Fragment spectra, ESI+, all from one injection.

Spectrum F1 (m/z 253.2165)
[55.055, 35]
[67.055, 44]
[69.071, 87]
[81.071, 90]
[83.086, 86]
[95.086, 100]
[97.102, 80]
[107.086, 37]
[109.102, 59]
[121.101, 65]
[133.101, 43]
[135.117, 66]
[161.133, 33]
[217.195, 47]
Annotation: Assigned ions: 135.117 C10H15+, 97.102 C7H13+, 95.086 C7H11+, 83.086 C6H11+, 81.071 C6H9+, 69.071 C5H9+. The ion is C16H29O2+. Eluted at 16.0 min.

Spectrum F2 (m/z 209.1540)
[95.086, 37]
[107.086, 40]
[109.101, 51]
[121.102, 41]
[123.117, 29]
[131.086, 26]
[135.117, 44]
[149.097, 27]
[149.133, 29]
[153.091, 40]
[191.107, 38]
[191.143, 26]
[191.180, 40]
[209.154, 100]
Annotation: Peaks explained: 135.117 C10H15+, 121.102 C9H13+, 109.101 C8H13+. The ion is C13H21O2+. Eluted at 16.0 min.

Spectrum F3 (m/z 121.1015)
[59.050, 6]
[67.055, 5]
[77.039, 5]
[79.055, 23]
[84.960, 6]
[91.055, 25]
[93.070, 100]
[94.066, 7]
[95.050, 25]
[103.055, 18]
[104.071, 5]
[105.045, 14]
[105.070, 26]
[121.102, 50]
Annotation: Main product ions: 105.070 C8H9+, 93.070 C7H9+, 91.055 C7H7+. The ion is C9H13+. Eluted at 15.8 min.
Ranked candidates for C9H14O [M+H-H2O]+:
2-methylocta-3,5,7-trien-2-ol, C=CC=CC=CC(C)(C)O: 0.13
nona-3,5,7-trien-2-ol, CC=CC=CC=CC(C)O: 0.09
2,6-dimethylhept-5-en-3-yn-2-ol, CC(C)=CC#CC(C)(C)O: 0.04
none of these: 0.74

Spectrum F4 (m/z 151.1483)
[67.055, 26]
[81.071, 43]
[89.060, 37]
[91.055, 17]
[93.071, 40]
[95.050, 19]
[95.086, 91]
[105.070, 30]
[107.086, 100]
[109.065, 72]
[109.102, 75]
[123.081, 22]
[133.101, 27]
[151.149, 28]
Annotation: Fragment formulas: 109.102 C8H13+, 107.086 C8H11+, 95.086 C7H11+, 93.071 C7H9+, 81.071 C6H9+, 67.055 C5H7+. The ion is C11H19+. Eluted at 15.9 min.

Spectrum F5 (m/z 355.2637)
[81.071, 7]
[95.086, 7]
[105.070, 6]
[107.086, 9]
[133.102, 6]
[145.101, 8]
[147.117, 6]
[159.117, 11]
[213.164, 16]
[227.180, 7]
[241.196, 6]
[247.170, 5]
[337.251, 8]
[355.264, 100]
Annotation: Assigned ions: 213.164 C16H21+, 159.117 C12H15+. The ion is C24H35O2+. May be an in-source fragment. Eluted at 15.9 min.

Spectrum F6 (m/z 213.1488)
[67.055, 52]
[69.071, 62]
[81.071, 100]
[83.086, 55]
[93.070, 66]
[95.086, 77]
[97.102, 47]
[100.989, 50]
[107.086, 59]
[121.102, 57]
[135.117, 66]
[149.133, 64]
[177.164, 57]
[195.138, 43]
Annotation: Fragment formulas: 149.133 C11H17+, 135.117 C10H15+, 95.086 C7H11+, 93.070 C7H9+, 81.071 C6H9+, 69.071 C5H9+. The ion is C12H21O3+. Eluted at 15.8 min.

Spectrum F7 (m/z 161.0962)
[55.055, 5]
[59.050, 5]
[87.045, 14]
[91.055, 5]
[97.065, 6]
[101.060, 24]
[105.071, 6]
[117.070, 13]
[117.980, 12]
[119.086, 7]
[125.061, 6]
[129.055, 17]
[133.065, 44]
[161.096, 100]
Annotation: Assigned ions: 133.065 C9H9O+, 119.086 C9H11+, 117.070 C9H9+, 105.071 C8H9+. The ion is C11H13O+. Eluted at 16.0 min.
Ranked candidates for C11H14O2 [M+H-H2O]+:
3-(4-ethylphenyl)propanoic Acid, CCc1ccc(CCC(=O)O)cc1: 0.11
Ethyl 3-phenylpropionate, CCOC(=O)CCc1ccccc1: 0.04
none of these: 0.85

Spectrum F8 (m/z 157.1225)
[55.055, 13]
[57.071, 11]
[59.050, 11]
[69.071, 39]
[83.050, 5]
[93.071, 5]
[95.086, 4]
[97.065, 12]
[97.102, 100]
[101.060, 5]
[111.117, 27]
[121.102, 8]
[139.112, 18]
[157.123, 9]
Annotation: Assigned ions: 139.112 C9H15O+, 111.117 C8H15+, 97.102 C7H13+, 69.071 C5H9+. The ion is C9H17O2+. Eluted at 15.9 min.

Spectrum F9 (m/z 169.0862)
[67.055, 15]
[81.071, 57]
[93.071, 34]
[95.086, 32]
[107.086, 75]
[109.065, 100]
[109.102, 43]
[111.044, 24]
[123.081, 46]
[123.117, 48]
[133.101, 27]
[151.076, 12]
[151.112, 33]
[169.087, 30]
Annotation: Main product ions: 109.065 C7H9O+, 107.086 C8H11+, 81.071 C6H9+. C9H13O3+; most likely C9H12O3 as [M+H]+. No structure assigned. Eluted at 16.0 min.

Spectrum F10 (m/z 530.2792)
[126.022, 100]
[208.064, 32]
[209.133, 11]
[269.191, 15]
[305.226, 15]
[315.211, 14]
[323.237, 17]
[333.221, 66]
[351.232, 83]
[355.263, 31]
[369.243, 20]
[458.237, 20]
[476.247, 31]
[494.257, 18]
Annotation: Assigned ions: 351.232 C24H31O2+, 126.022 C2H8NO3S+. C26H44NO8S+; most likely C26H43NO8S as [M+H]+. No structure assigned. Eluted at 15.9 min.
Ranked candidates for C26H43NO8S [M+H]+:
CC(C=CC(=O)NCCS(=O)(=O)O)C1CCC2C3C(O)C(O)C4CC(O)CCC4(C)C3CC(O)C12C: 0.27
CC(C=CC(=O)NCCS(=O)(=O)O)C1CCC2C3C(O)C(O)C4CC(O)C(O)CC4(C)C3CCC12C (in silico): 0.03
none of these: 0.70

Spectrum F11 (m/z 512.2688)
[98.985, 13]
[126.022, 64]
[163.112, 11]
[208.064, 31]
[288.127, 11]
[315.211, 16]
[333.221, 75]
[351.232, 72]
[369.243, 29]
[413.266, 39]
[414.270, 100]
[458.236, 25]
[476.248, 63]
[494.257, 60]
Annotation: Peaks explained: 494.257 C26H40NO6S+, 476.248 C26H38NO5S+, 414.270 C22H40NO4S+, 351.232 C24H31O2+, 333.221 C24H29O+, 126.022 C2H8NO3S+. The ion is C26H42NO7S+. Eluted at 15.9 min.

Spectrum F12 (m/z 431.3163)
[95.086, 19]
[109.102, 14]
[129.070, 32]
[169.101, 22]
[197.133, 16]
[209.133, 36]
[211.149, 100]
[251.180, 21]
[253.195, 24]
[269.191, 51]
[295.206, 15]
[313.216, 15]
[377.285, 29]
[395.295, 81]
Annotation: The ion is C27H43O4+. Eluted at 15.8 min.

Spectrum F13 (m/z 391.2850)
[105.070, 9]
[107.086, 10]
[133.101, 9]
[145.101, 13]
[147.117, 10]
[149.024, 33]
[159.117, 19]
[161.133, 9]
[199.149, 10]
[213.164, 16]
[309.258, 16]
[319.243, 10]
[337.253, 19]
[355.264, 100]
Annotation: Assigned ions: 355.264 C24H35O2+, 149.024 C8H5O3+. C24H39O4+; most likely C24H38O4 as [M+H]+. No structure assigned. Eluted at 15.9 min.
Ranked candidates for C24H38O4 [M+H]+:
CC(CCC(=O)O)C1CCC2C3CC(=O)C4CC(O)CCC4(C)C3CCC12C: 0.09
3beta,7beta-Dihydroxychol-5-en-24-oic Acid, CC(CCC(=O)O)C1CCC2C3C(O)C=C4CC(O)CCC4(C)C3CCC12C: 0.05
none of these: 0.86

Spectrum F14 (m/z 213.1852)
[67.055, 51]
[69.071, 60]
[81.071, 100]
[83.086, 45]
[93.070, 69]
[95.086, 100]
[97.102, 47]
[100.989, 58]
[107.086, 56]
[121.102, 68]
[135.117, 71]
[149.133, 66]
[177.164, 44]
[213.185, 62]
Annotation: Peaks explained: 135.117 C10H15+, 95.086 C7H11+, 93.070 C7H9+, 81.071 C6H9+. The ion is C13H25O2+. Eluted at 15.8 min.

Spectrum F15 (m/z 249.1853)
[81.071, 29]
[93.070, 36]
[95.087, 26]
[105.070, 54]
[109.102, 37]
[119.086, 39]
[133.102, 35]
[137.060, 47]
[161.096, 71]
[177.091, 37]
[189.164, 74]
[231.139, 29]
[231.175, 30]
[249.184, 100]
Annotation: Unassigned. Eluted at 15.9 min.

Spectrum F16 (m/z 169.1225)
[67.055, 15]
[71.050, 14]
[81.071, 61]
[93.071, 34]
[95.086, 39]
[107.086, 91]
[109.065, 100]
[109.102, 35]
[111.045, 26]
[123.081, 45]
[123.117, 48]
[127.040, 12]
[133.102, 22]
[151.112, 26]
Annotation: Fragments: 123.117 C9H15+, 123.081 C8H11O+, 109.065 C7H9O+, 107.086 C8H11+, 95.086 C7H11+, 81.071 C6H9+. The ion is C10H17O2+. Eluted at 16.0 min.

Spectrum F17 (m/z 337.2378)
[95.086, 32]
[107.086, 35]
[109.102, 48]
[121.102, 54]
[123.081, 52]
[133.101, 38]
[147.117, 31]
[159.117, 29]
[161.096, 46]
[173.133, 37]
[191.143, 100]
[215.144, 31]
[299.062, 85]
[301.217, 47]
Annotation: C20H33O4+; most likely C20H32O4 as [M+H]+. No structure assigned. Eluted at 16.0 min.

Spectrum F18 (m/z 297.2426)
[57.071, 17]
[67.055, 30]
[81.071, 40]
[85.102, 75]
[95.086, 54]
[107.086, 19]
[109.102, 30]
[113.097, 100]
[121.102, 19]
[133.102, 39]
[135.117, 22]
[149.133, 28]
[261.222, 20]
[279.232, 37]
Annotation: Main product ions: 113.097 C7H13O+, 95.086 C7H11+, 85.102 C6H13+, 81.071 C6H9+. The ion is C18H33O3+. Eluted at 15.8 min.

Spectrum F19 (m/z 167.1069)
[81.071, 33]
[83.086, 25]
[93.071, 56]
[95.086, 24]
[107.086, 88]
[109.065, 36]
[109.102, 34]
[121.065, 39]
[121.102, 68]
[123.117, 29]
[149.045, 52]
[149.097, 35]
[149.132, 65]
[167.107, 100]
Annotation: The ion is C10H15O2+. Eluted at 16.0 min.

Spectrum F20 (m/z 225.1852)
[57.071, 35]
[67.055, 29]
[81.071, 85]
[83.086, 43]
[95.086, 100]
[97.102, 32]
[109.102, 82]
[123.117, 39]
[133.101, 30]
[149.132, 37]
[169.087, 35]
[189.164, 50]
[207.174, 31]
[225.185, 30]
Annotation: Main product ions: 189.164 C14H21+, 109.102 C8H13+, 95.086 C7H11+, 81.071 C6H9+. The ion is C14H25O2+. Eluted at 15.8 min.

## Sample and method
Sample origin: Mus musculus
Acquired on: Q-Exactive
Preparation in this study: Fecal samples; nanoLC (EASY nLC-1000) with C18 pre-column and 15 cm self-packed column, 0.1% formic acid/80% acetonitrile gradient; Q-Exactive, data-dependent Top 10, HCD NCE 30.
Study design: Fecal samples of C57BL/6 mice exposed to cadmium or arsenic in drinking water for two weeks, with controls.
Material: feces
Method: nanoLC Q-Exactive positive DDA
Strain: C57BL/6
Medium: drinking water
Time: 2 weeks exposure
Data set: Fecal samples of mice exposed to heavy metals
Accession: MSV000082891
